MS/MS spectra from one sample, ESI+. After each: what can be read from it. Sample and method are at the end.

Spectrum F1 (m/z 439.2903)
Small, 0-20% at m/z 103.0757 [C5H11O2+],117.0910 [C6H13O2+].
Large, 20-100% at m/z 59.0496 [C3H7O+],131.0704 [C6H11O3+].
ID: Likely formula C21H42O9 ([M+H]+, ion C21H43O9+). Confidence 0.98. RT = 4.2 min.
Possible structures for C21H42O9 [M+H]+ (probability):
CC(O)COC(C)COC(C)COC(C)COC(C)COC(C)COC(C)C(=O)O (in silico), p=0.17
CC(O)COC(C)COC(C)COC(C)COC(C)COC(C)COCCC(=O)O, p=0.08
other, p=0.75

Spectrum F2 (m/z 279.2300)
Small, 0-20% at m/z 69.0703 [C5H9+],79.0544 [C6H7+],93.0700 [C7H9+],121.1014 [C9H13+],135.1172 [C10H15+],149.1328 [C11H17+],173.1329.
Large, 20-100% at m/z 67.0546 [C5H7+],81.0700 [C6H9+],95.0855 [C7H11+],109.1012 [C8H13+],123.1165 [C9H15+],137.1326 [C10H17+],279.2317 [C18H31O2+ (precursor)].
ID: The ion is C18H31O2+. Likely class: Fatty Acyls. Confidence 1.00. RT = 4.8 min

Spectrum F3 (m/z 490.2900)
Small, 0-20% at m/z 57.0704 [C4H9+],71.0858 [C5H11+],85.1015 [C6H13+],95.0856 [C7H11+],123.1164,448.3021,448.9531,490.2962 [C22H46NNaO7P+ (precursor)].
Large, 20-100% at m/z 86.0967 [C5H12N+],104.1072 [C5H14NO+],146.9819 [C2H5NaO4P+],184.0738,285.2421 [C17H33O3+],431.2158 [C19H37NaO7P+].
ID: Level 3: C22H46NO7P | [M+Na]+ | LPC 14:0 or isomer. The spectrum gives chain length, not branching or attachment site. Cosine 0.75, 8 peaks. RT = 5.4 min

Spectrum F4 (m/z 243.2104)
Small, 0-20% at m/z 81.0702 [C6H9+],93.0698 [C7H9+],95.0855 [C7H11+],107.0857 [C8H11+],109.1013 [C8H13+],121.1013 [C9H13+],133.1011 [C10H13+],135.1167 [C10H15+],147.1169 [C11H15+],149.1326 [C11H17+],161.1327 [C12H17+],173.1325 [C13H17+],187.1482 [C14H19+].
Large, 20-100% at m/z 243.2110 [C18H27+ (precursor)].
ID: The ion is C18H27+. Confidence 1.00. RT = 5.6 min

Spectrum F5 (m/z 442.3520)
Small, 0-20% at m/z 55.0546,60.0812 [C3H10N+],69.0702 [C5H9+],81.0698,83.0856 [C6H11+],95.0854 [C7H11+],97.1012 [C7H13+],109.1010,144.1022.
Large, 20-100% at m/z 85.0285 [C4H5O2+],442.3528 [C25H48NO5+ (precursor)].
ID: Level 3: CAR 18:1;O | C25H47NO5 | [M+H]+. RT = 5.2 min

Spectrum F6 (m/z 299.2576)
Small, 0-20% at m/z 67.0545 [C5H7+],97.1013 [C7H13+],109.1015 [C8H13+],111.1171 [C8H15+],123.1168 [C9H15+].
Large, 20-100% at m/z 57.0340 [C3H5O+],57.0704 [C4H9+],69.0702 [C5H9+],71.0859 [C5H11+],81.0701 [C6H9+],83.0858 [C6H11+],85.1014 [C6H13+],95.0855 [C7H11+],299.2578 [C18H35O3+ (precursor)].
ID: The ion is C18H35O3+. Likely class: Glycerolipids. Confidence 1.00. RT = 5.6 min

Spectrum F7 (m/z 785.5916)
Small, 0-20% at m/z 70.0653,72.0811,86.0965,95.0856 [C7H11+],135.1170 [C10H15+],161.1327 [C12H17+],175.1486 [C13H19+],189.1641 [C14H21+],215.1795 [C16H23+],221.1534 [C14H21O2+],243.2104 [C18H27+],339.2687 [C24H35O+],358.2817.
Large, 20-100% at m/z 357.2793 [C24H37O2+].
ID: The ion is C48H81O8+. Likely class: Steroids and steroid derivatives. Confidence 1.00. RT = 5.7 min.
Possible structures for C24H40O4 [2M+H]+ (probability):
ChenoDeoxyCholic acid, CC(CCC(=O)O)C1CCC2C3C(O)CC4CC(O)CCC4(C)C3CCC12C, p=0.06
Hyodeoxycholic acid, CC(CCC(=O)O)C1CCC2C3CC(O)C4CC(O)CCC4(C)C3CCC12C, p=0.06
Deoxycholic acid, CC(CCC(=O)O)C1CCC2C3CCC4CC(O)CCC4(C)C3CC(O)C12C, p=0.06
1beta,3alpha-Dihydroxy-5beta-cholan-24-oic Acid, CC(CCC(=O)O)C1CCC2C3CCC4CC(O)CC(O)C4(C)C3CCC12C, p=0.04
CC(CCC(=O)O)C1CCC2C3CCC4CC(O)CCC4(C)C3C(O)CC12C, p=0.03
other, p=0.75

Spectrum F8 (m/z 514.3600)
Small, 0-20% at m/z 103.0754 [C5H11O2+],117.0911 [C6H13O2+],132.0734,175.1333,189.1119.
Large, 20-100% at m/z 59.0496 [C3H7O+],131.0704 [C6H11O3+].
ID: Likely formula C24H48O10 ([M+NH4]+, ion C24H52NO10+). Confidence 0.98. RT = 4.5 min.
Possible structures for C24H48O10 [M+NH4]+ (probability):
CC(O)COC(C)COC(C)COC(C)COC(C)COC(C)COC(C)COC(C)C(=O)O (in silico), p=0.16
CC(O)COC(C)COC(C)COC(C)C(=O)OC(C)COC(C)COC(C)COC(C)CO, p=0.08
CC(O)COC(C)COC(C)COC(C)COC(C)COC(C)COC(C)COCCC(=O)O, p=0.04
other, p=0.72

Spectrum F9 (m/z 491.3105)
Small, 0-20% at m/z 100.1120 [C6H14N+],128.1070 [C7H14NO+],166.1588 [C11H20N+],404.2323,405.2382 [C22H33N2O5+],455.2910 [C27H39N2O4+].
Large, 20-100% at m/z 84.0809 [C5H10N+],86.0966 [C5H12N+],128.0703 [C6H10NO2+],130.0863 [C6H12NO2+],183.1857 [C11H23N2+],255.1703 [C13H23N2O3+],327.1953 [C21H27O3+],473.3015 [C27H41N2O5+].
ID: Best ion formula, uncertain: C27H43N2O6+. Confidence 0.77. RT = 4.5 min

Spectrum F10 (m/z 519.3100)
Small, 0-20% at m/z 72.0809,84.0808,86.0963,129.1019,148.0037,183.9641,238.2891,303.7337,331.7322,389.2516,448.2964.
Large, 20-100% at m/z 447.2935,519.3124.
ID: No annotation. RT = 4.6 min

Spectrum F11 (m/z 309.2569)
Small, 0-20% at m/z 67.0544 [C5H7+],81.0700 [C6H9+],93.0699 [C7H9+],95.0856 [C7H11+],107.0855 [C8H11+],121.1010 [C9H13+],131.0864 [C10H11+],161.1329 [C12H17+],201.1642 [C15H21+],213.1635 [C16H21+].
Large, 20-100% at m/z 145.1015 [C11H13+],149.1329 [C11H17+],215.1798 [C16H23+],309.2579 [C23H33+ (precursor)].
ID: The ion is C23H33+. May be an in-source fragment. Confidence 0.95. RT = 5.3 min

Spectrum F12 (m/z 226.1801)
Small, 0-20% at m/z 55.0548 [C4H7+],57.0704 [C4H9+],69.0702 [C5H9+],93.0699 [C7H9+],107.0857 [C8H11+],121.1012 [C9H13+],181.1589 [C12H21O+].
Large, 20-100% at m/z 81.0701 [C6H9+],83.0854 [C6H11+],95.0856 [C7H11+],97.1012 [C7H13+],163.1481 [C12H19+],180.1749 [C12H22N+],226.1809 [C13H24NO2+ (precursor)].
ID: The ion is C13H24NO2+. Confidence 1.00. RT = 4.2 min

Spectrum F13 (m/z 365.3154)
Small, 0-20% at m/z 67.0547 [C5H7+],81.0700 [C6H9+],93.0699 [C7H9+],95.0856 [C7H11+],98.0598 [C5H8NO+],107.0854 [C8H11+],121.1008 [C9H13+],133.1012 [C10H13+],135.1166 [C10H15+],349.2934.
Large, 20-100% at m/z 70.0654 [C4H8N+],72.0811 [C4H10N+],348.2899 [C22H38NO2+],365.3163 [C22H41N2O2+ (precursor)].
ID: The ion is C22H41N2O2+. Confidence 0.99. RT = 4.5 min

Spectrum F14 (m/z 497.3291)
Small, 0-20% at m/z 103.0755 [C5H11O2+],117.0910 [C6H13O2+].
Large, 20-100% at m/z 59.0496 [C3H7O+],131.0704 [C6H11O3+].
ID: The ion is C24H49O10+. Confidence 0.97. RT = 4.6 min

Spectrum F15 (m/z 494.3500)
Small, 0-20% at m/z 60.0811 [C3H10N+],81.0699,98.1304,123.9116,144.1014 [C7H14NO2+],168.8454,182.7811,271.8583,278.7022,342.2627 [C19H36NO4+].
Large, 20-100% at m/z 85.0285 [C4H5O2+],123.0442 [C7H7O2+],333.2413 [C21H33O3+],494.3474 [C28H48NO6+ (precursor)].
ID: CAR 21:4;O2, C28H47NO6, [M+H]+; acylcarnitine by its class-specific fragments. RT = 5.1 min

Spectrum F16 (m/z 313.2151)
Small, 0-20% at m/z 81.0700 [C6H9+],109.1010 [C8H13+],213.1637 [C16H21+].
Large, 20-100% at m/z 95.0857 [C7H11+],119.0856 [C9H11+],133.1012 [C10H13+],145.1012 [C11H13+],157.1012 [C12H13+],159.1166 [C12H15+],171.1168 [C13H15+],173.1329 [C13H17+],185.1325 [C14H17+],199.1481 [C15H19+],313.2155 [C21H29O2+ (precursor)].
ID: Best ion formula, uncertain: C21H29O2+. Confidence 0.81. RT = 4.4 min

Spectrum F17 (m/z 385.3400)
Small, 0-20% at m/z 67.0546 [C5H7+],69.0699,81.0700 [C6H9+],91.0545,95.0854 [C7H11+],109.1008 [C8H13+],121.1015 [C9H13+],135.1172 [C10H15+],351.3090,368.3318.
Large, 20-100% at m/z 72.0811 [C4H10N+],350.3055 [C22H40NO2+],367.3325 [C22H43N2O2+],385.3428 [C22H45N2O3+ (precursor)].
ID: Likely formula C22H44N2O3 ([M+H]+, ion C22H45N2O3+). Confidence 0.97. RT = 4.8 min

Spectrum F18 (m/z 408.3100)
Small, 0-20% at m/z 81.0702 [C6H9+],119.0853 [C9H11+],129.1024,135.1170 [C10H15+],145.1009 [C11H13+],213.1638 [C16H21+],319.2415 [C24H31+],356.2688,408.3085 [C24H42NO4+ (precursor)].
Large, 20-100% at m/z 84.0809,243.2102 [C18H27+],337.2527 [C24H33O+],355.2632 [C24H35O2+],373.2734 [C24H37O3+].
ID: The ion is C24H42NO4+. Confidence 0.99. RT = 5.7 min

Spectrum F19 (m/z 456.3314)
Small, 0-20% at m/z 67.0546 [C5H7+],81.0700 [C6H9+],93.0701 [C7H9+],95.0855 [C7H11+],107.0854 [C8H11+],135.1170 [C10H15+],144.1017 [C7H14NO2+],149.1327 [C11H17+],277.2166 [C18H29O2+],379.2478 [C22H35O5+].
Large, 20-100% at m/z 60.0812 [C3H10N+],85.0285 [C4H5O2+],121.1012 [C9H13+],456.3322 [C25H46NO6+ (precursor)].
ID: [M+H]+ of CAR 18:2;O2, C25H45NO6 (rule-based lipid annotation). The places of the oxygens and of any double bond are not determined. RT = 5.1 min

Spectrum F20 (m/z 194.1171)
Small, 0-20% at m/z 58.0656 [C3H8N+],67.0546 [C5H7+],81.0700 [C6H9+],93.0700,95.0856 [C7H11+],107.0491 [C7H7O+],109.1012 [C8H13+],119.0857 [C9H11+],133.1016 [C10H13+],147.1167,149.1328,175.1482.
Large, 20-100% at m/z 135.0441 [C8H7O2+],194.1176 [C11H16NO2+ (precursor)].
ID: The ion is C11H16NO2+. Confidence 1.00. RT = 4.7 min.
Possible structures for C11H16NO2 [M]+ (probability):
(4-carboxyphenyl)methyl-trimethylazanium, C[N+](C)(C)Cc1ccc(C(=O)O)cc1, p=0.30
other, p=0.70

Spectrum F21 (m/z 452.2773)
Small, 0-20% at m/z 69.0702 [C5H9+],81.0699 [C6H9+],83.0858 [C6H11+],86.0965,95.0854 [C7H11+],124.9999,280.2617,335.1454,430.2110.
Large, 20-100% at m/z 62.0605 [C2H8NO+],104.1069,311.2578 [C19H35O3+],411.1992,429.2092.
ID: Fragments are those of a lysophosphatidylethanolamine. Mass fits LPE 16:1, C21H42NO7P, as [M+H]+. RT = 5.7 min

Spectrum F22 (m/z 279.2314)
Small, 0-20% at m/z 83.0855 [C6H11+],107.0855 [C8H11+],133.1011 [C10H13+].
Large, 20-100% at m/z 67.0546 [C5H7+],69.0703 [C5H9+],81.0701 [C6H9+],93.0698 [C7H9+],95.0856 [C7H11+],109.1012 [C8H13+],121.1011 [C9H13+],123.1169 [C9H15+],135.1166 [C10H15+],261.2215 [C18H29O+],279.2319 [C18H31O2+ (precursor)].
ID: The ion is C18H31O2+. Confidence 1.00. RT = 5.3 min

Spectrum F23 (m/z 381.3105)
Small, 0-20% at m/z 69.0703 [C5H9+],83.0857 [C6H11+],151.0751 [C9H11O2+],163.0750 [C10H11O2+],175.1123 [C12H15O+],247.2052 [C17H27O+],275.1998,347.2783,364.3048.
Large, 20-100% at m/z 72.0811 [C4H10N+],292.2267 [C18H30NO2+],346.2737 [C22H36NO2+],363.3006 [C22H39N2O2+],381.3120 [C22H41N2O3+ (precursor)].
ID: Likely formula C22H40N2O3 ([M+H]+, ion C22H41N2O3+). Confidence 0.94. RT = 4.7 min

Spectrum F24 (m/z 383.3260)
Small, 0-20% at m/z 67.0546 [C5H7+],70.0654 [C4H8N+],73.0649 [C4H9O+],81.0701 [C6H9+],95.0854 [C7H11+],109.1017 [C8H13+],121.1012 [C9H13+],330.2790 [C22H36NO+],349.2934,365.3607,366.3195.
Large, 20-100% at m/z 72.0810 [C4H10N+],348.2899 [C22H38NO2+],365.3163 [C22H41N2O2+].
ID: Likely formula C22H42N2O3 ([M+H]+, ion C22H43N2O3+). Confidence 0.97. RT = 4.5 min

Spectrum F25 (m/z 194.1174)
Small, 0-20% at m/z 58.0656 [C3H8N+],81.0701 [C6H9+],107.0492 [C7H7O+],133.1012,135.1168 [C10H15+],136.0472.
Large, 20-100% at m/z 135.0441 [C8H7O2+],194.1177 [C11H16NO2+ (precursor)].
ID: The ion is C11H16NO2+. Confidence 1.00. RT = 5.7 min.
Possible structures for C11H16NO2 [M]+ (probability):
(4-carboxyphenyl)methyl-trimethylazanium, C[N+](C)(C)Cc1ccc(C(=O)O)cc1, p=0.30
other, p=0.70

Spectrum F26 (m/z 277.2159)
Small, 0-20% at m/z 69.0702 [C5H9+],105.0702 [C8H9+],109.1014 [C8H13+].
Large, 20-100% at m/z 67.0545 [C5H7+],79.0544 [C6H7+],81.0701 [C6H9+],93.0700 [C7H9+],95.0854 [C7H11+],107.0855 [C8H11+],121.1011 [C9H13+],135.1164 [C10H15+],147.1168 [C11H15+],149.1323 [C11H17+],277.2161 [C18H29O2+ (precursor)].
ID: The ion is C18H29O2+. Confidence 1.00. RT = 4.2 min

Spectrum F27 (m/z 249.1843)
Small, 0-20% at m/z 67.0547 [C5H7+],79.0545 [C6H7+],81.0700 [C6H9+],95.0854 [C7H11+],133.1006 [C10H13+],137.0960 [C9H13O+],151.1118 [C10H15O+],213.1641 [C16H21+],231.1743 [C16H23O+].
Large, 20-100% at m/z 93.0700 [C7H9+],107.0855 [C8H11+],121.1012 [C9H13+],135.1169 [C10H15+],249.1849 [C16H25O2+ (precursor)].
ID: The ion is C16H25O2+. Confidence 1.00. RT = 4.4 min

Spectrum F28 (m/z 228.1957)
Small, 0-20% at m/z 55.0547 [C4H7+],119.0856 [C9H11+],133.1013 [C10H13+],193.1588 [C13H21O+],228.1958 [C13H26NO2+ (precursor)].
Large, 20-100% at m/z 67.0546 [C5H7+],69.0701 [C5H9+],81.0701 [C6H9+],83.0857 [C6H11+],95.0856 [C7H11+],97.1013 [C7H13+],109.1012 [C8H13+],175.1483 [C13H19+],210.1849 [C13H24NO+].
ID: The ion is C13H26NO2+. Confidence 1.00. RT = 4.6 min

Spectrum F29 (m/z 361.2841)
Small, 0-20% at m/z 69.0702 [C5H9+],109.1013 [C8H13+],163.0752 [C10H11O2+],255.1742,290.2123 [C18H28NO2+].
Large, 20-100% at m/z 67.0546 [C5H7+],72.0811 [C4H10N+],81.0701 [C6H9+],147.0806 [C10H11O+],175.0750 [C11H11O2+],245.1902 [C17H25O+],273.1836,344.2590 [C22H34NO2+],361.2852 [C22H37N2O2+ (precursor)].
ID: The ion is C22H37N2O2+. Confidence 0.99. RT = 4.5 min

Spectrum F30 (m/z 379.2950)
Small, 0-20% at m/z 67.0544 [C5H7+],70.0654 [C4H8N+],81.0701 [C6H9+],95.0857 [C7H11+],98.0600 [C5H8NO+],109.1016 [C8H13+],133.1011 [C10H13+],245.1889 [C17H25O+],255.1737,344.2571 [C22H34NO2+],362.2682 [C22H36NO3+].
Large, 20-100% at m/z 72.0810 [C4H10N+],361.2840 [C22H37N2O2+],379.2950 [C22H39N2O3+ (precursor)].
ID: Likely formula C22H38N2O3 ([M+H]+, ion C22H39N2O3+). Confidence 0.84. RT = 4.4 min

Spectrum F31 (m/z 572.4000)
Small, 0-20% at m/z 57.0340 [C3H5O+],72.0812,84.0809,86.0965,103.0753 [C5H11O2+],117.0910 [C6H13O2+],132.0738,175.1330 [C9H19O3+],452.0214.
Large, 20-100% at m/z 59.0496 [C3H7O+],131.0703 [C6H11O3+].
ID: Likely formula C27H54O11 ([M+NH4]+, ion C27H58NO11+). Confidence 0.98. RT = 4.8 min.
Possible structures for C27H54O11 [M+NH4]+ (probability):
CC(O)COC(C)COC(C)COC(C)COC(C)COC(C)COC(C)COC(C)COC(C)C(=O)O (in silico), p=0.10
CC(O)COC(C)COC(C)COC(C)C(=O)OC(C)COC(C)COC(C)COC(C)COC(C)CO, p=0.08
CC(O)COC(C)COC(C)COC(C)COC(C)COC(C)COC(C)COC(C)COCCC(=O)O, p=0.07
other, p=0.75

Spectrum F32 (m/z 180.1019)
Small, 0-20% at m/z 110.0966 [C7H12N+],116.9719,120.0808 [C8H10N+],121.0888 [C8H11N+•],134.0965 [C9H12N+],136.1120 [C9H14N+],138.0914 [C8H12NO+],139.9878,140.0685,148.9620,155.9749,156.9688,162.0912 [C10H12NO+].
Large, 20-100% at m/z 180.1019 [C10H14NO2+ (precursor)].
ID: The ion is C10H14NO2+. Confidence 0.95. RT = 5.0 min

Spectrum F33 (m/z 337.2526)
Small, 0-20% at m/z 109.1013 [C8H13+],159.1168 [C12H15+],223.1480 [C17H19+].
Large, 20-100% at m/z 95.0857 [C7H11+],107.0855 [C8H11+],145.1017 [C11H13+],209.1327 [C16H17+],211.1489 [C16H19+],225.1646 [C17H21+],227.1437 [C16H19O+],237.1640 [C18H21+],255.1750 [C18H23O+],309.2575 [C23H33+],319.2417 [C24H31+].
ID: The ion is C24H33O+. Confidence 0.90. RT = 5.3 min

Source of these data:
Species: Mus musculus
Acquired on: Q Exactive
Preparation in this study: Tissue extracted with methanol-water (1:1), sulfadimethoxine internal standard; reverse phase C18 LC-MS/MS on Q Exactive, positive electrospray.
Extract: methanol-water (1:1)
Method: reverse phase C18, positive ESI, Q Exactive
Dataset: ABX 3D Mouse Plates 1-16
